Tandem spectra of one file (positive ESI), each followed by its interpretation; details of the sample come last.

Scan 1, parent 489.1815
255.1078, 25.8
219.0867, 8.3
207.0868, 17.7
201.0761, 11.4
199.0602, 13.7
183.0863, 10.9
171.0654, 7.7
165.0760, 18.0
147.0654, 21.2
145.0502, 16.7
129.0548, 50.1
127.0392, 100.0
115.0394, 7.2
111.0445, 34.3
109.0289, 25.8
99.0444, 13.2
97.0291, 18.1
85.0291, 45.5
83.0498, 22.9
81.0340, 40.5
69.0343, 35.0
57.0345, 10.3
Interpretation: Likely formula C18H32O15 ([M+H]+, ion C18H33O15+). Estimated probability 0.95. It comes off at 23 s.
Peak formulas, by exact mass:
57.0345 C3H5O+
69.0343 C4H5O+
81.0340 C5H5O+
83.0498 C5H7O+
85.0291 C4H5O2+
97.0291 C5H5O2+
99.0444 C5H7O2+
109.0289 C6H5O2+
111.0445 C6H7O2+
115.0394 C5H7O3+
127.0392 C6H7O3+
129.0548 C6H9O3+
145.0502 C6H9O4+
147.0654 C6H11O4+
165.0760 C6H13O5+
171.0654 C8H11O4+
183.0863 C6H15O6+
199.0602 C9H11O5+
201.0761 C9H13O5+
207.0868 C8H15O6+
219.0867 C9H15O6+
255.1078 C9H19O8+

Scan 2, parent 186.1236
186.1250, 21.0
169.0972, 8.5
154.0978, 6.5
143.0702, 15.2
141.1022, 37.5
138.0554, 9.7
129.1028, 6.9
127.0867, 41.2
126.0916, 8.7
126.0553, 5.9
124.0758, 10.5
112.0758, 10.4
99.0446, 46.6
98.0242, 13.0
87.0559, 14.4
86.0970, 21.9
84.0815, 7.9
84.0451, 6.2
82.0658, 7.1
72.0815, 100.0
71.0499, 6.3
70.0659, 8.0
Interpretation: Ion formula probably C8H16N3O2+. Likely class: Carboxylic acids and derivatives. Estimated probability 0.89. It comes off at 32 s.
Peak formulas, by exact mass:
70.0659 C4H8N+
71.0499 C4H7O+
72.0815 C4H10N+
82.0658 C5H8N+
84.0451 C4H6NO+
84.0815 C5H10N+
86.0970 C5H12N+
87.0559 C3H7N2O+ loss of C5H9NO
98.0242 C4H4NO2+ loss of C4H12N2
99.0446 C5H7O2+ loss of C3H9N3
112.0758 C6H10NO+ loss of C2H6N2O
124.0758 C7H10NO+ loss of CH6N2O
126.0553 C6H8NO2+ loss of C2H8N2
126.0916 C7H12NO+ loss of CH4N2O
127.0867 C6H11N2O+ loss of C2H5NO
129.1028 C6H13N2O+ loss of C2H3NO
141.1022 C7H13N2O+ loss of CH3NO
154.0978 C7H12N3O+ loss of CH4O
169.0972 C8H13N2O2+ loss of NH3
186.1250 C8H16N3O2+ precursor

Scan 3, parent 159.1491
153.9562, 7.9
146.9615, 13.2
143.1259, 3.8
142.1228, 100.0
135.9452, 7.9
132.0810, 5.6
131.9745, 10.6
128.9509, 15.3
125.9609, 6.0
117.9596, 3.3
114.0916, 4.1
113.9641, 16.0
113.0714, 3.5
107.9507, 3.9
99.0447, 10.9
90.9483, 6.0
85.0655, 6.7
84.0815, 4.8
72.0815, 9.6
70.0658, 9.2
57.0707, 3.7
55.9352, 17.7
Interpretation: Likely formula C8H18N2O ([M+H]+, ion C8H19N2O+). Estimated probability 0.95. It comes off at 34 s.
Peak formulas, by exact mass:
70.0658 C4H8N+ loss of C4H11NO
72.0815 C4H10N+ loss of C4H9NO
84.0815 C5H10N+ loss of C3H9NO
85.0655 C5H9O+ loss of C3H10N2
114.0916 C6H12NO+ loss of C2H7N
142.1228 C8H16NO+ loss of NH3
Chance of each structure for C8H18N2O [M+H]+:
putrescine-C4:0, CCCC(=O)NCCCCN (0.30)
other (0.70)

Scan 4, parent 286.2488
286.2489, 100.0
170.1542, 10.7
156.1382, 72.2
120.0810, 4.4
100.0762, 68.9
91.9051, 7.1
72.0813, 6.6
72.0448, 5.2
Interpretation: Likely formula C15H31N3O2 ([M+H]+, ion C15H32N3O2+). Estimated probability 0.91. It comes off at 145 s.
Peak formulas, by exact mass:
72.0448 C3H6NO+
72.0813 C4H10N+
100.0762 C5H10NO+
120.0810 C8H10N+
156.1382 C9H18NO+
170.1542 C10H20NO+
286.2489 C15H32N3O2+ precursor
Chance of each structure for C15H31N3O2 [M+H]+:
CCCCCC(=O)NCCCCNCCCNC(C)=O (in silico) (0.09)
CC(=O)NCCCCNCCCNC(=O)C(C)C(C)C (in silico) (0.04)
CCCCCC(=O)NCCCNCCCCNC(C)=O (in silico) (0.04)
CC(=O)NCCCNCCCCNC(=O)C(C)C(C)C (in silico) (0.03)
other (0.80)

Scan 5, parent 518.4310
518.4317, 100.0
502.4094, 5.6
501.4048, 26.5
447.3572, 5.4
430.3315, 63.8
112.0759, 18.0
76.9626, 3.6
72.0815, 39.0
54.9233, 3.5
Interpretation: Likely formula C31H55N3O3 ([M+H]+, ion C31H56N3O3+). Likely class: Steroids and steroid derivatives. Estimated probability 0.99. It comes off at 223 s.
Peak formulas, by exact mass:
72.0815 C4H10N+
112.0759 C6H10NO+
430.3315 C27H44NO3+ loss of C4H12N2
501.4048 C31H53N2O3+ loss of NH3
518.4317 C31H56N3O3+ precursor

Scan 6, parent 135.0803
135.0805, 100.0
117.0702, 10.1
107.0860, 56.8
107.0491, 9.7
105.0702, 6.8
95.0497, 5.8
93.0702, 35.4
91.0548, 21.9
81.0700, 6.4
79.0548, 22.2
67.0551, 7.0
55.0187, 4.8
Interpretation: Level 3: related to the [M+H]+ ion of Safranal, CC1=C(C=O)C(C)(C)CC=C1, with -CH4 (-16.0313 Da). 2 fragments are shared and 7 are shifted. So [M+H]+ of C9H10O. The formula is firmer than the structure. It comes off at 225 s.
Peak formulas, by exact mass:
67.0551 C5H7+ loss of C4H4O
79.0548 C6H7+ loss of C3H4O
81.0700 C6H9+ loss of C3H2O
91.0548 C7H7+ loss of C2H4O
93.0702 C7H9+ loss of C2H2O
105.0702 C8H9+ loss of CH2O
107.0491 C7H7O+ loss of C2H4
107.0860 C8H11+ loss of CO
117.0702 C9H9+ loss of H2O
135.0805 C9H11O+ precursor

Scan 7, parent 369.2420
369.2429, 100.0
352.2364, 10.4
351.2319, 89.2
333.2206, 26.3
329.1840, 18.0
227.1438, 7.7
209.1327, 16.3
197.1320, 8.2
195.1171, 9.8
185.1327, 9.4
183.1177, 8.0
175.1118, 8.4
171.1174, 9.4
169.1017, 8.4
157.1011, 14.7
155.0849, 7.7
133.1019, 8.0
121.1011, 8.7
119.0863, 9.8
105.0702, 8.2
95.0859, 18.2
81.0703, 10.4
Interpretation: Level 3: related to the [M+H-H2O]+ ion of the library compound, CC(CCC(=O)O)C1CCC2C3CC(=O)C4CC(O)CCC4(C)C3CCC12C, with -H4 (-4.0313 Da). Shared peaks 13, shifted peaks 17. Ion formula C24H33O3+. The link is tentative. It comes off at 245 s.
Peak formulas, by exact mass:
95.0859 C7H11+
105.0702 C8H9+
119.0863 C9H11+
121.1011 C9H13+
133.1019 C10H13+
155.0849 C12H11+
157.1011 C12H13+
169.1017 C13H13+
171.1174 C13H15+
183.1177 C14H15+
185.1327 C14H17+
195.1171 C15H15+
197.1320 C15H17+
209.1327 C16H17+
227.1438 C16H19O+
351.2319 C24H31O2+ loss of H2O
369.2429 C24H33O3+ precursor

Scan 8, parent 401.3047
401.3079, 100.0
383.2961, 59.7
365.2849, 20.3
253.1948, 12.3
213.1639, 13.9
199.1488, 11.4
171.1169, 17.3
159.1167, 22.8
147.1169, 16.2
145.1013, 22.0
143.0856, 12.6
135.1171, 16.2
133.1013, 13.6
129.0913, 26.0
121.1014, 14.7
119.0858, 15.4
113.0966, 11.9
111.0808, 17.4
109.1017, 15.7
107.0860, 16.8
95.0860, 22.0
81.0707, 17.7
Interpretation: Level 3: related to the [M+H]+ ion of 9-acetyl-17-hydroxy-10,14-dimethyl-20-oxahexacyclo[11.9.0.0<2,10>.0<4,9>.0<14, 19>.0<19,21>]docosane, CC(=O)C12CCCCC1CC1C3CC4OC45CC(O)CCC5(C)C3CCC12C, with +CH2 (+14.0157 Da). (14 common, 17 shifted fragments) Ion C26H41O3+, neutral C26H40O3. The scaffold is a hypothesis. It comes off at 260 s.
Peak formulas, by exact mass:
81.0707 C6H9+
95.0860 C7H11+
107.0860 C8H11+
109.1017 C8H13+
119.0858 C9H11+
121.1014 C9H13+
133.1013 C10H13+
135.1171 C10H15+
143.0856 C11H11+
145.1013 C11H13+
147.1169 C11H15+
159.1167 C12H15+
171.1169 C13H15+
199.1488 C15H19+
213.1639 C16H21+
365.2849 C26H37O+ loss of 2 H2O
383.2961 C26H39O2+ loss of H2O
401.3079 C26H41O3+ precursor

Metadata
Organism or sample type: Rattus norvegicus
Mass spectrometer: Q Exactive
Sample metadata: time: time point 3; sleep: ad libitum; extract: methanol-water methanol-water (1:1); method: C18 reverse phase, positive mode, Q Exactive; material: feces; strain: Sprague Dawley; treatment: prebiotic diet (GOS and polydextrose); latitude and longitude as deposited: 42.06 N, 87.67 W
Study: ONR Primary - Stool and Plasma
